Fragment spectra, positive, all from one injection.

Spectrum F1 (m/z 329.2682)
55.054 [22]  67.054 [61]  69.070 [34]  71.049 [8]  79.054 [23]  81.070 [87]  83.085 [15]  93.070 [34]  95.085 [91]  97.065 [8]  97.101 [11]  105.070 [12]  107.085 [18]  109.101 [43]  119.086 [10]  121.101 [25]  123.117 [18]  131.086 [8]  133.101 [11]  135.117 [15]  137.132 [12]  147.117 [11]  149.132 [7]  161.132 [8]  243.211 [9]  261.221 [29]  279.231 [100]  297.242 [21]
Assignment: Ion C19H37O4+, likely [M+H]+ of C19H36O4; structure open. (p = 0.87). Retention time: 450 s.
Annotated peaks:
- 55.054: C4H7+
- 67.054: C5H7+
- 69.070: C5H9+
- 71.049: C4H7O+
- 79.054: C6H7+
- 81.070: C6H9+
- 83.085: C6H11+
- 93.070: C7H9+
- 95.085: C7H11+
- 97.065: C6H9O+
- 97.101: C7H13+
- 105.070: C8H9+
- 107.085: C8H11+
- 109.101: C8H13+
- 119.086: C9H11+
- 121.101: C9H13+
- 123.117: C9H15+
- 131.086: C10H11+ loss of C9H26O4
- 133.101: C10H13+ loss of C9H24O4
- 135.117: C10H15+ loss of C9H22O4
- 137.132: C10H17+ loss of C9H20O4
- 147.117: C11H15+ loss of C8H22O4
- 149.132: C11H17+ loss of C8H20O4
- 161.132: C12H17+ loss of C7H20O4
- 243.211: C18H27+ loss of CH10O4
- 261.221: C18H29O+ loss of CH8O3
- 279.231: C18H31O2+ loss of CH6O2
- 297.242: C18H33O3+ loss of CH4O

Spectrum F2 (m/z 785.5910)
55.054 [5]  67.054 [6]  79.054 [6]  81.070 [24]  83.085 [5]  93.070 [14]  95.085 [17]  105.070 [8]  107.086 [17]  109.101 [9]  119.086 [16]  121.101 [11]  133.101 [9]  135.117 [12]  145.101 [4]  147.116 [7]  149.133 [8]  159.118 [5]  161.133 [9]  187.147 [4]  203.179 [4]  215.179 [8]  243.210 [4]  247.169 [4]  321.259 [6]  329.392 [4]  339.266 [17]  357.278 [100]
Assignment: The ion is C48H81O8+. Class: Steroids and steroid derivatives. (p = 1.00). Retention time: 448 s.
Possible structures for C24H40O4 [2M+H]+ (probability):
- Deoxycholic acid, CC(CCC(=O)O)C1CCC2C3CCC4CC(O)CCC4(C)C3CC(O)C12C (30%)
- ChenoDeoxyCholic acid, CC(CCC(=O)O)C1CCC2C3C(O)CC4CC(O)CCC4(C)C3CCC12C (4%)
- not listed (66%)
Annotated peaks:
- 55.054: C4H7+
- 67.054: C5H7+
- 79.054: C6H7+
- 81.070: C6H9+
- 83.085: C6H11+
- 93.070: C7H9+
- 95.085: C7H11+
- 105.070: C8H9+
- 107.086: C8H11+
- 109.101: C8H13+
- 119.086: C9H11+
- 121.101: C9H13+
- 133.101: C10H13+
- 135.117: C10H15+
- 145.101: C11H13+
- 147.116: C11H15+
- 159.118: C12H15+
- 161.133: C12H17+
- 187.147: C14H19+
- 203.179: C15H23+
- 215.179: C16H23+
- 243.210: C18H27+
- 247.169: C16H23O2+
- 321.259: C24H33+
- 339.266: C24H35O+
- 357.278: C24H37O2+

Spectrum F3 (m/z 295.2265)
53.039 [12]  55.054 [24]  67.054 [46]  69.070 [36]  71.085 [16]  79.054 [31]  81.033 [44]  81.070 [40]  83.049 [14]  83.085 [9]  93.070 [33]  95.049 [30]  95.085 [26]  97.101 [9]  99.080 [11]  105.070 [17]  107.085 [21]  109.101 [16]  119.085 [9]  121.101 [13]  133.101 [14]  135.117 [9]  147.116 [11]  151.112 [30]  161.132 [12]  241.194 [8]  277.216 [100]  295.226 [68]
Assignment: The ion is C18H31O3+. (p = 1.00). Retention time: 450 s.
Annotated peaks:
- 53.039: C4H5+
- 55.054: C4H7+
- 67.054: C5H7+
- 69.070: C5H9+
- 71.085: C5H11+
- 79.054: C6H7+
- 81.033: C5H5O+
- 81.070: C6H9+
- 83.049: C5H7O+
- 83.085: C6H11+
- 93.070: C7H9+
- 95.049: C6H7O+
- 95.085: C7H11+
- 97.101: C7H13+ loss of C11H18O3
- 99.080: C6H11O+ loss of C12H20O2
- 105.070: C8H9+ loss of C10H22O3
- 107.085: C8H11+ loss of C10H20O3
- 109.101: C8H13+ loss of C10H18O3
- 119.085: C9H11+ loss of C9H20O3
- 121.101: C9H13+ loss of C9H18O3
- 133.101: C10H13+ loss of C8H18O3
- 135.117: C10H15+ loss of C8H16O3
- 147.116: C11H15+ loss of C7H16O3
- 151.112: C10H15O+ loss of C8H16O2
- 161.132: C12H17+ loss of C6H14O3
- 241.194: C18H25+ loss of 3 H2O
- 277.216: C18H29O2+ loss of H2O
- 295.226: precursor

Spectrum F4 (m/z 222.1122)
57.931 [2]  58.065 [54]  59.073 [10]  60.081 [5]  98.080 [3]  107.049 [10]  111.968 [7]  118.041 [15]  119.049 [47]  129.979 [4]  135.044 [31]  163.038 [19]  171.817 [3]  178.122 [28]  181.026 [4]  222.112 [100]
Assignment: The ion is C12H16NO3+. (p = 1.00). Retention time: 447 s.
Annotated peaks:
- 58.065: C3H8N+ loss of C9H8O3
- 60.081: C3H10N+ loss of C9H6O3
- 107.049: C7H7O+ loss of C5H9NO2
- 118.041: C8H6O+•
- 119.049: C8H7O+ loss of C4H9NO2
- 135.044: C8H7O2+ loss of C4H9NO
- 163.038: C9H7O3+ loss of C3H9N
- 178.122: C11H16NO+ loss of CO2
- 222.112: precursor

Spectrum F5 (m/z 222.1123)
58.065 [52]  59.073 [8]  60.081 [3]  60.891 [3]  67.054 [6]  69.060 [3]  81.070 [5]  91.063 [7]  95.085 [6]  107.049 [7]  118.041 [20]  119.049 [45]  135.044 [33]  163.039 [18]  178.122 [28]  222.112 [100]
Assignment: The ion is C12H16NO3+. (p = 1.00). Retention time: 452 s.
Annotated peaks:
- 58.065: C3H8N+ loss of C9H8O3
- 60.081: C3H10N+ loss of C9H6O3
- 67.054: C5H7+ loss of C7H9NO3
- 81.070: C6H9+ loss of C6H7NO3
- 95.085: C7H11+ loss of C5H5NO3
- 107.049: C7H7O+ loss of C5H9NO2
- 118.041: C8H6O+•
- 119.049: C8H7O+ loss of C4H9NO2
- 135.044: C8H7O2+ loss of C4H9NO
- 163.039: C9H7O3+ loss of C3H9N
- 178.122: C11H16NO+ loss of CO2
- 222.112: precursor

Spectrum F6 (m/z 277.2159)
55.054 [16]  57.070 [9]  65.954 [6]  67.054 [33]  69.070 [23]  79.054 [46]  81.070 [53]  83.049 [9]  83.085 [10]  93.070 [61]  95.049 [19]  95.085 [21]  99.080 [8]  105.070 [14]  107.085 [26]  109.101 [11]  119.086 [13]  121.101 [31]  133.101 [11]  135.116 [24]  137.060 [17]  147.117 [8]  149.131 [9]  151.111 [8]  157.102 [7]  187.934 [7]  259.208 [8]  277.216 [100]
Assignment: The ion is C18H29O2+. (p = 1.00). Retention time: 445 s.
Annotated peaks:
- 55.054: C4H7+
- 57.070: C4H9+
- 67.054: C5H7+
- 69.070: C5H9+
- 79.054: C6H7+ loss of C12H22O2
- 81.070: C6H9+ loss of C12H20O2
- 83.049: C5H7O+ loss of C13H22O
- 83.085: C6H11+ loss of C12H18O2
- 93.070: C7H9+ loss of C11H20O2
- 95.049: C6H7O+ loss of C12H22O
- 95.085: C7H11+ loss of C11H18O2
- 99.080: C6H11O+ loss of C12H18O
- 105.070: C8H9+ loss of C10H20O2
- 107.085: C8H11+ loss of C10H18O2
- 109.101: C8H13+ loss of C10H16O2
- 119.086: C9H11+ loss of C9H18O2
- 121.101: C9H13+ loss of C9H16O2
- 133.101: C10H13+ loss of C8H16O2
- 135.116: C10H15+ loss of C8H14O2
- 137.060: C8H9O2+ loss of C10H20
- 147.117: C11H15+ loss of C7H14O2
- 149.131: C11H17+ loss of C7H12O2
- 151.111: C10H15O+ loss of C8H14O
- 277.216: precursor

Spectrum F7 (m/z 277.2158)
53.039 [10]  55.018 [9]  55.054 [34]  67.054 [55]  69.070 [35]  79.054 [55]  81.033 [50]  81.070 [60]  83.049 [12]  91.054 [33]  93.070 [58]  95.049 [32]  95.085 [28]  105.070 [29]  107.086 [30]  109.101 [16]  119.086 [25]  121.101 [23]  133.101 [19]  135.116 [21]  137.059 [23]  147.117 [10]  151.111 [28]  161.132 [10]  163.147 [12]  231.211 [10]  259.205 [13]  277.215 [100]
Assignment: The ion is C18H29O2+. (p = 1.00). Retention time: 449 s.
Annotated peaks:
- 53.039: C4H5+
- 55.018: C3H3O+
- 55.054: C4H7+
- 67.054: C5H7+
- 69.070: C5H9+
- 79.054: C6H7+ loss of C12H22O2
- 81.033: C5H5O+ loss of C13H24O
- 81.070: C6H9+ loss of C12H20O2
- 83.049: C5H7O+ loss of C13H22O
- 91.054: C7H7+ loss of C11H22O2
- 93.070: C7H9+ loss of C11H20O2
- 95.049: C6H7O+ loss of C12H22O
- 95.085: C7H11+ loss of C11H18O2
- 105.070: C8H9+ loss of C10H20O2
- 107.086: C8H11+ loss of C10H18O2
- 109.101: C8H13+ loss of C10H16O2
- 119.086: C9H11+ loss of C9H18O2
- 121.101: C9H13+ loss of C9H16O2
- 133.101: C10H13+ loss of C8H16O2
- 135.116: C10H15+ loss of C8H14O2
- 137.059: C8H9O2+ loss of C10H20
- 147.117: C11H15+ loss of C7H14O2
- 151.111: C10H15O+ loss of C8H14O
- 161.132: C12H17+ loss of C6H12O2
- 163.147: C12H19+ loss of C6H10O2
- 231.211: C17H27+ loss of CH2O2
- 259.205: C18H27O+ loss of H2O
- 277.215: precursor

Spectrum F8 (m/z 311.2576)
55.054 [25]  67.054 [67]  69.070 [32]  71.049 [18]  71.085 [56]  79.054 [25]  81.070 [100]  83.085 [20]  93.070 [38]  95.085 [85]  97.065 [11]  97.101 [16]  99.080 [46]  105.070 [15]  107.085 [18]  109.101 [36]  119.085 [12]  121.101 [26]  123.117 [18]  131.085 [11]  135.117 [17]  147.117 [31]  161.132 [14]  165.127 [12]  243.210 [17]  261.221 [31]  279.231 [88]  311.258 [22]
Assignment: The ion is C19H35O3+. Class: Fatty Acyls. (p = 1.00). Retention time: 449 s.
Annotated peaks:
- 55.054: C4H7+
- 67.054: C5H7+
- 69.070: C5H9+
- 71.049: C4H7O+
- 71.085: C5H11+
- 79.054: C6H7+
- 81.070: C6H9+
- 83.085: C6H11+
- 93.070: C7H9+
- 95.085: C7H11+
- 97.065: C6H9O+
- 97.101: C7H13+
- 99.080: C6H11O+
- 105.070: C8H9+
- 107.085: C8H11+
- 109.101: C8H13+
- 119.085: C9H11+ loss of C10H24O3
- 121.101: C9H13+ loss of C10H22O3
- 123.117: C9H15+ loss of C10H20O3
- 131.085: C10H11+ loss of C9H24O3
- 135.117: C10H15+ loss of C9H20O3
- 147.117: C11H15+ loss of C8H20O3
- 161.132: C12H17+ loss of C7H18O3
- 165.127: C11H17O+ loss of C8H18O2
- 243.210: C18H27+ loss of CH8O3
- 261.221: C18H29O+ loss of CH6O2
- 279.231: C18H31O2+ loss of CH4O
- 311.258: precursor

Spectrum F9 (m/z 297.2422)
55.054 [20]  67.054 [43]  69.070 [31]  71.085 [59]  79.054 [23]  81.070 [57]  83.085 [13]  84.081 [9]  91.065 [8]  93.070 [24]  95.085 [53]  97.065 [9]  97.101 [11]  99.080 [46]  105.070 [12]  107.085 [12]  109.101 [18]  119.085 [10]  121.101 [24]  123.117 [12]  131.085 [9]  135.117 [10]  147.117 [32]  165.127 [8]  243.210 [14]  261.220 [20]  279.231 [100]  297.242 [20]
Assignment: The ion is C18H33O3+. (p = 1.00). Retention time: 449 s.
Annotated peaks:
- 55.054: C4H7+
- 67.054: C5H7+
- 69.070: C5H9+
- 71.085: C5H11+
- 79.054: C6H7+
- 81.070: C6H9+
- 83.085: C6H11+
- 93.070: C7H9+
- 95.085: C7H11+
- 97.065: C6H9O+
- 97.101: C7H13+
- 99.080: C6H11O+ loss of C12H22O2
- 105.070: C8H9+ loss of C10H24O3
- 107.085: C8H11+ loss of C10H22O3
- 109.101: C8H13+ loss of C10H20O3
- 119.085: C9H11+ loss of C9H22O3
- 121.101: C9H13+ loss of C9H20O3
- 123.117: C9H15+ loss of C9H18O3
- 131.085: C10H11+ loss of C8H22O3
- 135.117: C10H15+ loss of C8H18O3
- 147.117: C11H15+ loss of C7H18O3
- 165.127: C11H17O+ loss of C7H16O2
- 243.210: C18H27+ loss of 3 H2O
- 261.220: C18H29O+ loss of 2 H2O
- 279.231: C18H31O2+ loss of H2O
- 297.242: precursor

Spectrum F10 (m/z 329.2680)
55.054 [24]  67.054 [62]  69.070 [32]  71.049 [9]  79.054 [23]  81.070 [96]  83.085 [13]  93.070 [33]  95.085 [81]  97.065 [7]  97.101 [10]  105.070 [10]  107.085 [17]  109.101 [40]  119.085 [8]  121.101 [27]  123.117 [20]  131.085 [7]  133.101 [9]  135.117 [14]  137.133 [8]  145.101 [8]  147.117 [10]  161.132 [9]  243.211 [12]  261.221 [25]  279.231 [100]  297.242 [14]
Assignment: Ion C19H37O4+, likely [M+H]+ of C19H36O4; structure open. (p = 0.87). Retention time: 442 s.
Annotated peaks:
- 55.054: C4H7+
- 67.054: C5H7+
- 69.070: C5H9+
- 71.049: C4H7O+
- 79.054: C6H7+
- 81.070: C6H9+
- 83.085: C6H11+
- 93.070: C7H9+
- 95.085: C7H11+
- 97.065: C6H9O+
- 97.101: C7H13+
- 105.070: C8H9+
- 107.085: C8H11+
- 109.101: C8H13+
- 119.085: C9H11+
- 121.101: C9H13+
- 123.117: C9H15+
- 131.085: C10H11+ loss of C9H26O4
- 133.101: C10H13+ loss of C9H24O4
- 135.117: C10H15+ loss of C9H22O4
- 137.133: C10H17+ loss of C9H20O4
- 145.101: C11H13+ loss of C8H24O4
- 147.117: C11H15+ loss of C8H22O4
- 161.132: C12H17+ loss of C7H20O4
- 243.211: C18H27+ loss of CH10O4
- 261.221: C18H29O+ loss of CH8O3
- 279.231: C18H31O2+ loss of CH6O2
- 297.242: C18H33O3+ loss of CH4O

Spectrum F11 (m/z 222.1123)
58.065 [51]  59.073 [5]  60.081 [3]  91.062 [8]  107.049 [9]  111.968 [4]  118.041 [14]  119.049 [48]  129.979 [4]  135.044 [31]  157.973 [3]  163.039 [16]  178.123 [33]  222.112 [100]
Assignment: The ion is C12H16NO3+. (p = 1.00). Retention time: 443 s.
Annotated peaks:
- 58.065: C3H8N+ loss of C9H8O3
- 60.081: C3H10N+ loss of C9H6O3
- 107.049: C7H7O+ loss of C5H9NO2
- 118.041: C8H6O+•
- 119.049: C8H7O+ loss of C4H9NO2
- 135.044: C8H7O2+ loss of C4H9NO
- 163.039: C9H7O3+ loss of C3H9N
- 178.123: C11H16NO+ loss of CO2
- 222.112: precursor

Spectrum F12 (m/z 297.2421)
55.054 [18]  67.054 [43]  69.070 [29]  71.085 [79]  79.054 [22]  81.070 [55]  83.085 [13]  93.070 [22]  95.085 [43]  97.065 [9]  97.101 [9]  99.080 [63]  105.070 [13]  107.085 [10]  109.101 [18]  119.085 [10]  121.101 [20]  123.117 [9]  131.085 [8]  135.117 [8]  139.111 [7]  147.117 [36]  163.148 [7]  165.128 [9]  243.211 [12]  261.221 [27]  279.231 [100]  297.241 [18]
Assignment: The ion is C18H33O3+. (p = 1.00). Retention time: 446 s.
Annotated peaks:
- 55.054: C4H7+
- 67.054: C5H7+
- 69.070: C5H9+
- 71.085: C5H11+
- 79.054: C6H7+
- 81.070: C6H9+
- 83.085: C6H11+
- 93.070: C7H9+
- 95.085: C7H11+
- 97.065: C6H9O+
- 97.101: C7H13+
- 99.080: C6H11O+ loss of C12H22O2
- 105.070: C8H9+ loss of C10H24O3
- 107.085: C8H11+ loss of C10H22O3
- 109.101: C8H13+ loss of C10H20O3
- 119.085: C9H11+ loss of C9H22O3
- 121.101: C9H13+ loss of C9H20O3
- 123.117: C9H15+ loss of C9H18O3
- 131.085: C10H11+ loss of C8H22O3
- 135.117: C10H15+ loss of C8H18O3
- 139.111: C9H15O+ loss of C9H18O2
- 147.117: C11H15+ loss of C7H18O3
- 163.148: C12H19+ loss of C6H14O3
- 165.128: C11H17O+ loss of C7H16O2
- 243.211: C18H27+ loss of 3 H2O
- 261.221: C18H29O+ loss of 2 H2O
- 279.231: C18H31O2+ loss of H2O
- 297.241: precursor

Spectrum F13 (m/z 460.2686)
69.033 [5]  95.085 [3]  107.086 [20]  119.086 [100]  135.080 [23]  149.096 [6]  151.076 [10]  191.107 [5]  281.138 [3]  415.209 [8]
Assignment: The ion is C26H38NO6+. This ion alone may not settle the call. (p = 0.97). Retention time: 448 s.
Annotated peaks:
- 69.033: C4H5O+
- 107.086: C8H11+
- 119.086: C9H11+
- 135.080: C9H11O+
- 149.096: C10H13O+
- 151.076: C9H11O2+
- 191.107: C12H15O2+

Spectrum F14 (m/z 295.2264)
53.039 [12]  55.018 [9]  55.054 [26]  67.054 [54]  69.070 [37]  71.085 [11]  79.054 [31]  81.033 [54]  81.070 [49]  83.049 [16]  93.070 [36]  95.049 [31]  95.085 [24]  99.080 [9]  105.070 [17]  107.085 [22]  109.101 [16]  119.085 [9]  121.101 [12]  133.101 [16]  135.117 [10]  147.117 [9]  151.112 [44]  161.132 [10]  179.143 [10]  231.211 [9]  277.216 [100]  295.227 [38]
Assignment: The ion is C18H31O3+. (p = 1.00). Retention time: 446 s.
Annotated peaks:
- 53.039: C4H5+
- 55.018: C3H3O+
- 55.054: C4H7+
- 67.054: C5H7+
- 69.070: C5H9+
- 71.085: C5H11+
- 79.054: C6H7+
- 81.033: C5H5O+
- 81.070: C6H9+
- 83.049: C5H7O+
- 93.070: C7H9+
- 95.049: C6H7O+
- 95.085: C7H11+
- 99.080: C6H11O+ loss of C12H20O2
- 105.070: C8H9+ loss of C10H22O3
- 107.085: C8H11+ loss of C10H20O3
- 109.101: C8H13+ loss of C10H18O3
- 119.085: C9H11+ loss of C9H20O3
- 121.101: C9H13+ loss of C9H18O3
- 133.101: C10H13+ loss of C8H18O3
- 135.117: C10H15+ loss of C8H16O3
- 147.117: C11H15+ loss of C7H16O3
- 151.112: C10H15O+ loss of C8H16O2
- 161.132: C12H17+ loss of C6H14O3
- 179.143: C12H19O+ loss of C6H12O2
- 231.211: C17H27+ loss of CH2O2 + H2O
- 277.216: C18H29O2+ loss of H2O
- 295.227: precursor

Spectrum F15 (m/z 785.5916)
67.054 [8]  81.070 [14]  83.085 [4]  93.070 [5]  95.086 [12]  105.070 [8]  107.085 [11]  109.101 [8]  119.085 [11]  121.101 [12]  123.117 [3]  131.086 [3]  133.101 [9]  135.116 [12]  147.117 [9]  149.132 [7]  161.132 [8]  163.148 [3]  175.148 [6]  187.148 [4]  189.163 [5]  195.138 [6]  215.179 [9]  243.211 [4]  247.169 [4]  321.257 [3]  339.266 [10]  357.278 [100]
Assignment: The ion is C48H81O8+. Class: Steroids and steroid derivatives. (p = 1.00). Retention time: 444 s.
Possible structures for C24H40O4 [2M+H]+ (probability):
- Deoxycholic acid, CC(CCC(=O)O)C1CCC2C3CCC4CC(O)CCC4(C)C3CC(O)C12C (30%)
- ChenoDeoxyCholic acid, CC(CCC(=O)O)C1CCC2C3C(O)CC4CC(O)CCC4(C)C3CCC12C (4%)
- not listed (66%)
Annotated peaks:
- 67.054: C5H7+
- 81.070: C6H9+
- 93.070: C7H9+
- 95.086: C7H11+
- 105.070: C8H9+
- 107.085: C8H11+
- 109.101: C8H13+
- 119.085: C9H11+
- 121.101: C9H13+
- 133.101: C10H13+
- 135.116: C10H15+
- 147.117: C11H15+
- 149.132: C11H17+
- 161.132: C12H17+
- 175.148: C13H19+
- 189.163: C14H21+
- 195.138: C12H19O2+
- 215.179: C16H23+
- 247.169: C16H23O2+
- 357.278: C24H37O2+

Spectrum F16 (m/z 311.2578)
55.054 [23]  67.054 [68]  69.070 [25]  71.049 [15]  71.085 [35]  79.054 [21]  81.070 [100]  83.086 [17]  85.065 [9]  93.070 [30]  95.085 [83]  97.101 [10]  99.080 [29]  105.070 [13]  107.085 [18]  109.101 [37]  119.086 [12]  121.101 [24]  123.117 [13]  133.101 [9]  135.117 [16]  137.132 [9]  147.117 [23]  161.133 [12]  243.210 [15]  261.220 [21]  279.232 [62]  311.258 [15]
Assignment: The ion is C19H35O3+. Class: Fatty Acyls. (p = 1.00). Retention time: 452 s.
Annotated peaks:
- 55.054: C4H7+
- 67.054: C5H7+
- 69.070: C5H9+
- 71.049: C4H7O+
- 71.085: C5H11+
- 79.054: C6H7+
- 81.070: C6H9+
- 83.086: C6H11+
- 85.065: C5H9O+
- 93.070: C7H9+
- 95.085: C7H11+
- 97.101: C7H13+
- 99.080: C6H11O+
- 105.070: C8H9+
- 107.085: C8H11+
- 109.101: C8H13+
- 119.086: C9H11+ loss of C10H24O3
- 121.101: C9H13+ loss of C10H22O3
- 123.117: C9H15+ loss of C10H20O3
- 133.101: C10H13+ loss of C9H22O3
- 135.117: C10H15+ loss of C9H20O3
- 137.132: C10H17+ loss of C9H18O3
- 147.117: C11H15+ loss of C8H20O3
- 161.133: C12H17+ loss of C7H18O3
- 243.210: C18H27+ loss of CH8O3
- 261.220: C18H29O+ loss of CH6O2
- 279.232: C18H31O2+ loss of CH4O
- 311.258: precursor

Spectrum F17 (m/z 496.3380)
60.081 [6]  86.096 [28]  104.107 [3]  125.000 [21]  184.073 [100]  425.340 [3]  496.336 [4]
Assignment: LPC 16:0, C24H50NO7P, [M+H]+; lysophosphatidylcholine by its class-specific fragments. Retention time: 443 s.
Annotated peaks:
- 60.081: C3H10N+
- 86.096: C5H12N+
- 125.000: C2H6O4P+
- 184.073: C5H15NO4P+
- 496.336: precursor

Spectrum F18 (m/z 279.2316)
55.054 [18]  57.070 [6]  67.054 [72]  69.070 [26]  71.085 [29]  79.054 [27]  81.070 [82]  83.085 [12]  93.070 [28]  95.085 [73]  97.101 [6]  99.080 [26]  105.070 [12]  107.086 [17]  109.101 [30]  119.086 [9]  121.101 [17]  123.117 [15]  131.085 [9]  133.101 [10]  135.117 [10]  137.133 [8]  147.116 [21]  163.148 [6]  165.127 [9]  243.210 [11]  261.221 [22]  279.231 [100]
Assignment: The ion is C18H31O2+. Class: Fatty Acyls. (p = 1.00). Retention time: 445 s.
Annotated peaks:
- 55.054: C4H7+
- 57.070: C4H9+
- 67.054: C5H7+
- 69.070: C5H9+
- 71.085: C5H11+
- 79.054: C6H7+
- 81.070: C6H9+ loss of C12H22O2
- 83.085: C6H11+ loss of C12H20O2
- 93.070: C7H9+ loss of C11H22O2
- 95.085: C7H11+ loss of C11H20O2
- 97.101: C7H13+ loss of C11H18O2
- 99.080: C6H11O+ loss of C12H20O
- 105.070: C8H9+ loss of C10H22O2
- 107.086: C8H11+ loss of C10H20O2
- 109.101: C8H13+ loss of C10H18O2
- 119.086: C9H11+ loss of C9H20O2
- 121.101: C9H13+ loss of C9H18O2
- 123.117: C9H15+ loss of C9H16O2
- 131.085: C10H11+ loss of C8H20O2
- 133.101: C10H13+ loss of C8H18O2
- 135.117: C10H15+ loss of C8H16O2
- 137.133: C10H17+ loss of C8H14O2
- 147.116: C11H15+ loss of C7H16O2
- 163.148: C12H19+ loss of C6H12O2
- 165.127: C11H17O+ loss of C7H14O
- 243.210: C18H27+ loss of 2 H2O
- 261.221: C18H29O+ loss of H2O
- 279.231: precursor

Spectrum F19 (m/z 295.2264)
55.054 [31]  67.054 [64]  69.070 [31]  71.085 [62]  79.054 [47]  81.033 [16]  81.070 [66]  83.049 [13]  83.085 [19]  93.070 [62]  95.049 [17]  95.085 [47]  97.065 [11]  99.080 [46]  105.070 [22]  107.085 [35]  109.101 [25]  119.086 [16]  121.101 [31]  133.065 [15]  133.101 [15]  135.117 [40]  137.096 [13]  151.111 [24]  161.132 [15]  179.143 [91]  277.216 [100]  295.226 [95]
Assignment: The ion is C18H31O3+. Class: Fatty Acyls. (p = 1.00). Retention time: 442 s.
Annotated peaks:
- 55.054: C4H7+
- 67.054: C5H7+
- 69.070: C5H9+
- 71.085: C5H11+
- 79.054: C6H7+
- 81.033: C5H5O+
- 81.070: C6H9+
- 83.049: C5H7O+
- 83.085: C6H11+
- 93.070: C7H9+
- 95.049: C6H7O+
- 95.085: C7H11+
- 97.065: C6H9O+ loss of C12H22O2
- 99.080: C6H11O+ loss of C12H20O2
- 105.070: C8H9+ loss of C10H22O3
- 107.085: C8H11+ loss of C10H20O3
- 109.101: C8H13+ loss of C10H18O3
- 119.086: C9H11+ loss of C9H20O3
- 121.101: C9H13+ loss of C9H18O3
- 133.065: C9H9O+ loss of C9H22O2
- 133.101: C10H13+ loss of C8H18O3
- 135.117: C10H15+ loss of C8H16O3
- 137.096: C9H13O+ loss of C9H18O2
- 151.111: C10H15O+ loss of C8H16O2
- 161.132: C12H17+ loss of C6H14O3
- 179.143: C12H19O+ loss of C6H12O2
- 277.216: C18H29O2+ loss of H2O
- 295.226: precursor

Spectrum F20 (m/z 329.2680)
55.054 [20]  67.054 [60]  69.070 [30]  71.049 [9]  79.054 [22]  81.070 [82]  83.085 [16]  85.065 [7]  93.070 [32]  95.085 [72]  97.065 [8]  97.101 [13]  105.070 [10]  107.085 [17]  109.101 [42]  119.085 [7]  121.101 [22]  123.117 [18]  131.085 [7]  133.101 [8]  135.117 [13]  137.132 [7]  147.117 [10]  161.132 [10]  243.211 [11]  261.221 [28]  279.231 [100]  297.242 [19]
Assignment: Ion C19H37O4+, likely [M+H]+ of C19H36O4; structure open. (p = 0.87). Retention time: 446 s.
Annotated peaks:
- 55.054: C4H7+
- 67.054: C5H7+
- 69.070: C5H9+
- 71.049: C4H7O+
- 79.054: C6H7+
- 81.070: C6H9+
- 83.085: C6H11+
- 85.065: C5H9O+
- 93.070: C7H9+
- 95.085: C7H11+
- 97.065: C6H9O+
- 97.101: C7H13+
- 105.070: C8H9+
- 107.085: C8H11+
- 109.101: C8H13+
- 119.085: C9H11+
- 121.101: C9H13+
- 123.117: C9H15+
- 131.085: C10H11+ loss of C9H26O4
- 133.101: C10H13+ loss of C9H24O4
- 135.117: C10H15+ loss of C9H22O4
- 137.132: C10H17+ loss of C9H20O4
- 147.117: C11H15+ loss of C8H22O4
- 161.132: C12H17+ loss of C7H20O4
- 243.211: C18H27+ loss of CH10O4
- 261.221: C18H29O+ loss of CH8O3
- 279.231: C18H31O2+ loss of CH6O2
- 297.242: C18H33O3+ loss of CH4O

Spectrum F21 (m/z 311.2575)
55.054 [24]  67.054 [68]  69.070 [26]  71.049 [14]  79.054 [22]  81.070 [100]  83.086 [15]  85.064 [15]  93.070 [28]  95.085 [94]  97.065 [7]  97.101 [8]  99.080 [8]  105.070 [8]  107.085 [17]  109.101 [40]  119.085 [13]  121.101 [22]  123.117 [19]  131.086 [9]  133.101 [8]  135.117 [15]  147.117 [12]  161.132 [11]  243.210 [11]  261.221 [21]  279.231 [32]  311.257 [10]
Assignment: The ion is C19H35O3+. Class: Fatty Acyls. (p = 1.00). Retention time: 441 s.
Annotated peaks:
- 55.054: C4H7+
- 67.054: C5H7+
- 69.070: C5H9+
- 71.049: C4H7O+
- 79.054: C6H7+
- 81.070: C6H9+
- 83.086: C6H11+
- 85.064: C5H9O+
- 93.070: C7H9+
- 95.085: C7H11+
- 97.065: C6H9O+
- 97.101: C7H13+
- 99.080: C6H11O+
- 105.070: C8H9+
- 107.085: C8H11+
- 109.101: C8H13+
- 119.085: C9H11+ loss of C10H24O3
- 121.101: C9H13+ loss of C10H22O3
- 123.117: C9H15+ loss of C10H20O3
- 131.086: C10H11+ loss of C9H24O3
- 133.101: C10H13+ loss of C9H22O3
- 135.117: C10H15+ loss of C9H20O3
- 147.117: C11H15+ loss of C8H20O3
- 161.132: C12H17+ loss of C7H18O3
- 243.210: C18H27+ loss of CH8O3
- 261.221: C18H29O+ loss of CH6O2
- 279.231: C18H31O2+ loss of CH4O
- 311.257: precursor

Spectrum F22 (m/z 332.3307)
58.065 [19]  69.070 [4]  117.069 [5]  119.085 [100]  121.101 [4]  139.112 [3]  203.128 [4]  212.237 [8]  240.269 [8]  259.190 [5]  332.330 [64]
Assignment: The ion is C23H42N+. Class: Benzene and substituted derivatives. (p = 1.00). Retention time: 447 s.
Annotated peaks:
- 58.065: C3H8N+
- 117.069: C9H9+
- 119.085: C9H11+
- 212.237: C14H30N+ loss of C9H12
- 240.269: C16H34N+ loss of C7H8
- 332.330: precursor

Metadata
Sample origin: Mus musculus
Mass spectrometer: Q Exactive
Sample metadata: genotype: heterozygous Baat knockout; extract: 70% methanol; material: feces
Study: BAAT knockout mouse metabolome
Tags: Mouse, bile acid, BAAT
Accession: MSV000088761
